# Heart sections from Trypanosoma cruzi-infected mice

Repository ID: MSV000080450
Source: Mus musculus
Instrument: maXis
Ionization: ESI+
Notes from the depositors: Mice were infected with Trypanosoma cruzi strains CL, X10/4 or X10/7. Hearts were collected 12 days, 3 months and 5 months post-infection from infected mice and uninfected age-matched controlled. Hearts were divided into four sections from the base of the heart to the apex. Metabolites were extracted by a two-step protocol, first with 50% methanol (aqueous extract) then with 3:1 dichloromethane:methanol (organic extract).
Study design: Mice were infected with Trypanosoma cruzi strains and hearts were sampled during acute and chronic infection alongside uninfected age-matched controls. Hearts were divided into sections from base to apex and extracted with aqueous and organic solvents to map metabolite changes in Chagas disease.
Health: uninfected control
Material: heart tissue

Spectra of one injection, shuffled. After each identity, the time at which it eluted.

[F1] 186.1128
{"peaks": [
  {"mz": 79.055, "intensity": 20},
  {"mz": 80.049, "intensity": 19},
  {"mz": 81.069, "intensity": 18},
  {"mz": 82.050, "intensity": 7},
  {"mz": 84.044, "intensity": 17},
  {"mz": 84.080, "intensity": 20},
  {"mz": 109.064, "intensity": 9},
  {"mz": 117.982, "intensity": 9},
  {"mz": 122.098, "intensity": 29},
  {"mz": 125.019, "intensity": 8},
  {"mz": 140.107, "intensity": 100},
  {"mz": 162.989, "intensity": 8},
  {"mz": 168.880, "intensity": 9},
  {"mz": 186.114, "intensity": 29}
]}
C9H16NO3+; most likely C9H15NO3 as [M+H]+. No structure assigned. Estimated probability 0.84. Eluted at 2.50 min.
Peak formulas, by exact mass: 79.055 = C6H7+ loss of C3H9NO3 | 80.049 = C5H6N+ loss of C4H10O3 | 81.069 = C6H9+ loss of C3H7NO3 | 84.044 = C4H6NO+ loss of C5H10O2 | 84.080 = C5H10N+ loss of C4H6O3 | 109.064 = C7H9O+ loss of C2H7NO2 | 122.098 = C8H12N+ loss of CH2O2 + H2O | 140.107 = C8H14NO+ loss of CH2O2

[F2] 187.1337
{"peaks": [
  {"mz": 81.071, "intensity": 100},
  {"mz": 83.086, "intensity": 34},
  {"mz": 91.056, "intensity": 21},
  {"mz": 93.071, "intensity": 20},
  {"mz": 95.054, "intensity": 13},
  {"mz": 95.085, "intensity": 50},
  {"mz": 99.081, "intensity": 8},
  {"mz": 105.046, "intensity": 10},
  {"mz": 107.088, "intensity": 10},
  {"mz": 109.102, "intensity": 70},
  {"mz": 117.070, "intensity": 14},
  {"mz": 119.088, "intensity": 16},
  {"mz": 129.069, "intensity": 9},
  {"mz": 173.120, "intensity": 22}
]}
Composition C10H19O3+; not identified further. Estimated probability 1.00. Eluted at 3.15 min.
Peak formulas, by exact mass: 81.071 = C6H9+ loss of C4H10O3 | 83.086 = C6H11+ loss of C4H8O3 | 93.071 = C7H9+ loss of C3H10O3 | 95.085 = C7H11+ loss of C3H8O3 | 99.081 = C6H11O+ loss of C4H8O2 | 109.102 = C8H13+ loss of C2H6O3 | 117.070 = C9H9+ loss of CH10O3

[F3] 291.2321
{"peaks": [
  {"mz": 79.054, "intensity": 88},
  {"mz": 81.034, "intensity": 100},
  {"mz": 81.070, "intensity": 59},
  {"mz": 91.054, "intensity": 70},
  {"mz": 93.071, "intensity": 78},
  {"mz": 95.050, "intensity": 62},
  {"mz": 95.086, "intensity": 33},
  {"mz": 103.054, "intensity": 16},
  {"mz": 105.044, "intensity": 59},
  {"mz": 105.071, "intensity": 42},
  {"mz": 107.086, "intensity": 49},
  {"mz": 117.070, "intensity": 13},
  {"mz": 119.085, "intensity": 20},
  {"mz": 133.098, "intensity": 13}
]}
Composition C19H31O2+; not identified further. Estimated probability 1.00. Eluted at 3.72 min.
Peak formulas, by exact mass: 79.054 = C6H7+ | 81.034 = C5H5O+ | 81.070 = C6H9+ | 91.054 = C7H7+ | 93.071 = C7H9+ loss of C12H22O2 | 95.050 = C6H7O+ loss of C13H24O | 95.086 = C7H11+ loss of C12H20O2 | 103.054 = C8H7+ loss of C11H24O2 | 105.071 = C8H9+ loss of C11H22O2 | 107.086 = C8H11+ loss of C11H20O2 | 117.070 = C9H9+ loss of C10H22O2 | 119.085 = C9H11+ loss of C10H20O2

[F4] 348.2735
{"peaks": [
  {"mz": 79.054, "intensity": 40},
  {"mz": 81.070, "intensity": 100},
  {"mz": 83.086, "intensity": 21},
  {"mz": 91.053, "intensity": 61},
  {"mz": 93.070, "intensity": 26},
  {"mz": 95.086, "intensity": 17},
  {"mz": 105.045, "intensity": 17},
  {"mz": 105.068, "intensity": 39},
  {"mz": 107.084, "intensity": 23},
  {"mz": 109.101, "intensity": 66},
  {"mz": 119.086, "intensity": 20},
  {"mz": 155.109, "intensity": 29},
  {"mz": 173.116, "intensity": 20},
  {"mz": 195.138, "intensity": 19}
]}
C18H38NO5+; most likely C18H34O5 as [M+NH4]+. No structure assigned. Estimated probability 0.96. Eluted at 2.86 min.
Peak formulas, by exact mass: 79.054 = C6H7+ | 81.070 = C6H9+ | 83.086 = C6H11+ | 91.053 = C7H7+ | 93.070 = C7H9+ | 95.086 = C7H11+ | 105.068 = C8H9+ | 109.101 = C8H13+ | 119.086 = C9H11+ | 173.116 = C9H17O3+ loss of C9H21NO2

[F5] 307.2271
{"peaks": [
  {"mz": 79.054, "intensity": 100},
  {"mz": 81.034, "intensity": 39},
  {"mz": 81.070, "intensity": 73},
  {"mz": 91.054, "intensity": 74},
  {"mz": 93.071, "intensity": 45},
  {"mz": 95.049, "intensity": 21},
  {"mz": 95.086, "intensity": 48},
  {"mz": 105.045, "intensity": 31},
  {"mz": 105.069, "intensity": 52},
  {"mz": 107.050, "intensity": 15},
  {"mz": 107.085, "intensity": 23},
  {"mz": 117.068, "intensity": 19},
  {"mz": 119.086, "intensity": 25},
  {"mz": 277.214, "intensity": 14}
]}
Composition C19H31O3+; not identified further. Estimated probability 1.00. Eluted at 3.53 min.
Peak formulas, by exact mass: 79.054 = C6H7+ | 81.034 = C5H5O+ | 81.070 = C6H9+ | 91.054 = C7H7+ | 93.071 = C7H9+ | 95.049 = C6H7O+ | 95.086 = C7H11+ | 105.069 = C8H9+ | 107.050 = C7H7O+ | 107.085 = C8H11+ | 119.086 = C9H11+ loss of C10H20O3 | 277.214 = C18H29O2+ loss of CH2O

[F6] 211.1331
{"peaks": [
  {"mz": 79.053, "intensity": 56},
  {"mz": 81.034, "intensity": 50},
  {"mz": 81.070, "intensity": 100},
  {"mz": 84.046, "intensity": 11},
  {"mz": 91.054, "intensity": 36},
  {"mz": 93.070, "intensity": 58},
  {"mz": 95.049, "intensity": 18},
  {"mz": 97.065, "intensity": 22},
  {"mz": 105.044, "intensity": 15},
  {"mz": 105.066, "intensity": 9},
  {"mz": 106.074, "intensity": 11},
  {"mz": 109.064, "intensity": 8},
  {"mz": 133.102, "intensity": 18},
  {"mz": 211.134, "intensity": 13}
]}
Composition C12H19O3+; not identified further. Estimated probability 1.00. Eluted at 3.29 min.
Peak formulas, by exact mass: 79.053 = C6H7+ loss of C6H12O3 | 81.034 = C5H5O+ loss of C7H14O2 | 81.070 = C6H9+ loss of C6H10O3 | 91.054 = C7H7+ loss of C5H12O3 | 93.070 = C7H9+ loss of C5H10O3 | 95.049 = C6H7O+ loss of C6H12O2 | 97.065 = C6H9O+ loss of C6H10O2 | 109.064 = C7H9O+ loss of C5H10O2 | 133.102 = C10H13+ loss of C2H6O3 | 211.134 = precursor

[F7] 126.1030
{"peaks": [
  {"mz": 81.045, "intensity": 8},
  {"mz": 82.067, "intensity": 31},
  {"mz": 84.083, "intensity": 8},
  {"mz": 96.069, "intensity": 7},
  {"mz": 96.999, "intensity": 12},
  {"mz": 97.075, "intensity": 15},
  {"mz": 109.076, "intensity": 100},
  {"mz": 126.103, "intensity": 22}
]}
C6H12N3+; most likely C6H11N3 as [M+H]+. No structure assigned. Estimated probability 0.96. Eluted at 0.26 min.
Candidates for C6H11N3 [M+H]+, with the chance of each: 0.32 1-Methylhistamine, Cn1cnc(CCN)c1 | 0.08 3-methylhistamine, Cn1cncc1CCN | 0.60 other
Peak formulas, by exact mass: 81.045 = C4H5N2+ loss of C2H7N | 82.067 = C5H8N+ loss of CH4N2 | 97.075 = C5H9N2+ loss of CH3N | 109.076 = C6H9N2+ loss of NH3 | 126.103 = precursor

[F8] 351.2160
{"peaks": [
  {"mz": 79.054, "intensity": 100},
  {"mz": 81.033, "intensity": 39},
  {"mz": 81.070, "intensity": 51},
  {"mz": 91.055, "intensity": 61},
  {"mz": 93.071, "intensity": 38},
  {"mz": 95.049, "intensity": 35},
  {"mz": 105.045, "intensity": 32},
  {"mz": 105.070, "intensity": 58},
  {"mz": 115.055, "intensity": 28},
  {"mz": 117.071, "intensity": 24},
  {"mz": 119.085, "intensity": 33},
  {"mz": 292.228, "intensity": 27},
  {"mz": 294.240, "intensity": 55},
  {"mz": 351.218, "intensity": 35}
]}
Composition C18H32NaO5+; not identified further. This ion alone may not settle the call. Estimated probability 0.93. Eluted at 3.06 min.
Peak formulas, by exact mass: 79.054 = C6H7+ | 81.033 = C5H5O+ | 81.070 = C6H9+ | 91.055 = C7H7+ | 93.071 = C7H9+ | 95.049 = C6H7O+ | 105.070 = C8H9+ | 115.055 = C9H7+ | 117.071 = C9H9+ | 351.218 = precursor

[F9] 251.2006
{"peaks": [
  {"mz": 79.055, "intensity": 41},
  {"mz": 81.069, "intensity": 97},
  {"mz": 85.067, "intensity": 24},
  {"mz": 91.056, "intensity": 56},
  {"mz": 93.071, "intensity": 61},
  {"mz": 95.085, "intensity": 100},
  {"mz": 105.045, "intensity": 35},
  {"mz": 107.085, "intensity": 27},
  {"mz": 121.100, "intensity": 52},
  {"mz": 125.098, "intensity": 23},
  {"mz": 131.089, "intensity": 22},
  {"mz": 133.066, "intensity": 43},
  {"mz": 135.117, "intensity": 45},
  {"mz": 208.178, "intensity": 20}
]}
Composition C16H27O2+; not identified further. Estimated probability 0.92. Eluted at 3.53 min.
Peak formulas, by exact mass: 79.055 = C6H7+ loss of C10H20O2 | 81.069 = C6H9+ loss of C10H18O2 | 93.071 = C7H9+ loss of C9H18O2 | 95.085 = C7H11+ loss of C9H16O2 | 107.085 = C8H11+ loss of C8H16O2 | 121.100 = C9H13+ loss of C7H14O2 | 125.098 = C8H13O+ loss of C8H14O | 133.066 = C9H9O+ loss of C7H18O | 135.117 = C10H15+ loss of C6H12O2

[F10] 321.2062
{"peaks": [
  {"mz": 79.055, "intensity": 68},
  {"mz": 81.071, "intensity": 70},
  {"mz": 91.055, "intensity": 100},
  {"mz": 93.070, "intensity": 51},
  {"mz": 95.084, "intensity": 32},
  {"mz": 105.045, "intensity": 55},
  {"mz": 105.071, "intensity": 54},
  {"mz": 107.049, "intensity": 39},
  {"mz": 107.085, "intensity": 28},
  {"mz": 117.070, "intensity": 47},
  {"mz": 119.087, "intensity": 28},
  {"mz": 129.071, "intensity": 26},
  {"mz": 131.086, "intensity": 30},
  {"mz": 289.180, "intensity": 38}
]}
Composition C19H29O4+; not identified further. Estimated probability 1.00. Eluted at 3.45 min.
Peak formulas, by exact mass: 79.055 = C6H7+ | 81.071 = C6H9+ | 91.055 = C7H7+ | 93.070 = C7H9+ | 105.071 = C8H9+ | 107.049 = C7H7O+ | 107.085 = C8H11+ | 117.070 = C9H9+ | 119.087 = C9H11+ | 129.071 = C10H9+ loss of C9H20O4 | 131.086 = C10H11+ loss of C9H18O4 | 289.180 = C18H25O3+ loss of CH4O

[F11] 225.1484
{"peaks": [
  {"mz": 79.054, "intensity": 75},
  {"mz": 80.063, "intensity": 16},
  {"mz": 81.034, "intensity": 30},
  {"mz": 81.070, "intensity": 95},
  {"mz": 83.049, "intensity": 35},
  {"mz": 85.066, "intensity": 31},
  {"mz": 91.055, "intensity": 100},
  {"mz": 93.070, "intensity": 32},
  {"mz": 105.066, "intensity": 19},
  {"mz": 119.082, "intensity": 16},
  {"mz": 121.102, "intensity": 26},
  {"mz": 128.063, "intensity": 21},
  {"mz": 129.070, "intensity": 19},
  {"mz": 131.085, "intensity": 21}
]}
Composition C13H21O3+; not identified further. Estimated probability 1.00. Eluted at 3.28 min.
Candidates for C13H20O3 [M+H]+, with the chance of each: 0.46 Methyl jasmonate, CCC=CCC1C(=O)CCC1CC(=O)OC | 0.54 other
Peak formulas, by exact mass: 79.054 = C6H7+ loss of C7H14O3 | 81.034 = C5H5O+ loss of C8H16O2 | 81.070 = C6H9+ loss of C7H12O3 | 83.049 = C5H7O+ loss of C8H14O2 | 85.066 = C5H9O+ loss of C8H12O2 | 91.055 = C7H7+ loss of C6H14O3 | 93.070 = C7H9+ loss of C6H12O3 | 121.102 = C9H13+ loss of C4H8O3 | 129.070 = C10H9+ loss of C3H12O3 | 131.085 = C10H11+ loss of C3H10O3

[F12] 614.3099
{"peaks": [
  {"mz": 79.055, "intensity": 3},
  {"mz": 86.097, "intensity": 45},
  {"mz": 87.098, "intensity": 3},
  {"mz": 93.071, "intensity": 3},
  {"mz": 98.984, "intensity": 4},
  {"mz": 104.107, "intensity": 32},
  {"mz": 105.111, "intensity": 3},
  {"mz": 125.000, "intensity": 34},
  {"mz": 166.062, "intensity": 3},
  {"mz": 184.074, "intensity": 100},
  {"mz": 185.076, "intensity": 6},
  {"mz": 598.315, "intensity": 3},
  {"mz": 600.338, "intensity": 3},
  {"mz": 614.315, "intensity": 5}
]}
Composition C28H50NNaO10P+; not identified further. Class: Fatty Acyls. This ion alone may not settle the call. Estimated probability 0.96. Eluted at 2.73 min.
Peak formulas, by exact mass: 86.097 = C5H12N+ | 104.107 = C5H14NO+

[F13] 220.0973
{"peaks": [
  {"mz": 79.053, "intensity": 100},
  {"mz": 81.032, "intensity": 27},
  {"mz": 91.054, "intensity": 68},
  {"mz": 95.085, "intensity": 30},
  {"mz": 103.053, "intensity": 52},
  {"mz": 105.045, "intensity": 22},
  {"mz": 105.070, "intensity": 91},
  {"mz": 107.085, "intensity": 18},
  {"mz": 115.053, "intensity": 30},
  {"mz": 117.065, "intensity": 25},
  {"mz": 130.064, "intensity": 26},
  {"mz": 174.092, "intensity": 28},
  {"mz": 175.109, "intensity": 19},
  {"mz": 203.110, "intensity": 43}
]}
Best ion formula, uncertain: C12H14NO3+. Estimated probability 0.88. Eluted at 2.54 min.
Peak formulas, by exact mass: 79.053 = C6H7+ loss of C6H7NO3 | 91.054 = C7H7+ loss of C5H7NO3 | 95.085 = C7H11+ loss of C5H3NO3 | 103.053 = C8H7+ loss of C4H7NO3 | 105.070 = C8H9+ loss of C4H5NO3 | 107.085 = C8H11+ loss of C4H3NO3 | 115.053 = C9H7+ loss of C3H7NO3 | 174.092 = C11H12NO+ loss of CH2O2

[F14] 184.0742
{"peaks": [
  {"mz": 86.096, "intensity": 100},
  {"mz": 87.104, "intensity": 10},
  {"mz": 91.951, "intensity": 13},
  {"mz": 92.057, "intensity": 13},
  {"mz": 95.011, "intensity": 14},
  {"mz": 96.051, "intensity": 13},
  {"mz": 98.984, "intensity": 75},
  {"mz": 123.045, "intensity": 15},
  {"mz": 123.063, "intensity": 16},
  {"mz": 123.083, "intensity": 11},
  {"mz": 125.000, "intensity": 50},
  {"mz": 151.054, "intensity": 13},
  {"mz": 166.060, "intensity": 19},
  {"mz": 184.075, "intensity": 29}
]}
Composition C5H15NO4P+; not identified further. Estimated probability 0.99. Eluted at 0.73 min.
Peak formulas, by exact mass: 86.096 = C5H12N+ loss of H3PO4 | 98.984 = H4O4P+ loss of C5H11N | 125.000 = C2H6O4P+ loss of C3H9N | 184.075 = precursor

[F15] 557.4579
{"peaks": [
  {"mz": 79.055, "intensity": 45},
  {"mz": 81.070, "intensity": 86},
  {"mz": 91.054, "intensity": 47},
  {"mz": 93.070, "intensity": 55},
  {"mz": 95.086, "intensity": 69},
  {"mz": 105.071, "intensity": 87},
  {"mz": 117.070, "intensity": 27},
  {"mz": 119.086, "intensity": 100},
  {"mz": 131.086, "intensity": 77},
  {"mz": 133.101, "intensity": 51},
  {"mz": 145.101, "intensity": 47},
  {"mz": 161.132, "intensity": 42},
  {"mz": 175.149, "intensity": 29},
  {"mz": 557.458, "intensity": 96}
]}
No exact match. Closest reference: DG 36:6 ([M+H]+ 613.4827), shifted by -56.0262 (-C3H4O). So [M+H]+ of C36H60O4. The formula is firmer than the structure. Eluted at 3.58 min.
Peak formulas, by exact mass: 79.055 = C6H7+ | 81.070 = C6H9+ | 91.054 = C7H7+ | 93.070 = C7H9+ | 95.086 = C7H11+ | 105.071 = C8H9+ | 117.070 = C9H9+ | 119.086 = C9H11+ | 131.086 = C10H11+ | 133.101 = C10H13+ | 145.101 = C11H13+ | 161.132 = C12H17+ | 175.149 = C13H19+ | 557.458 = precursor
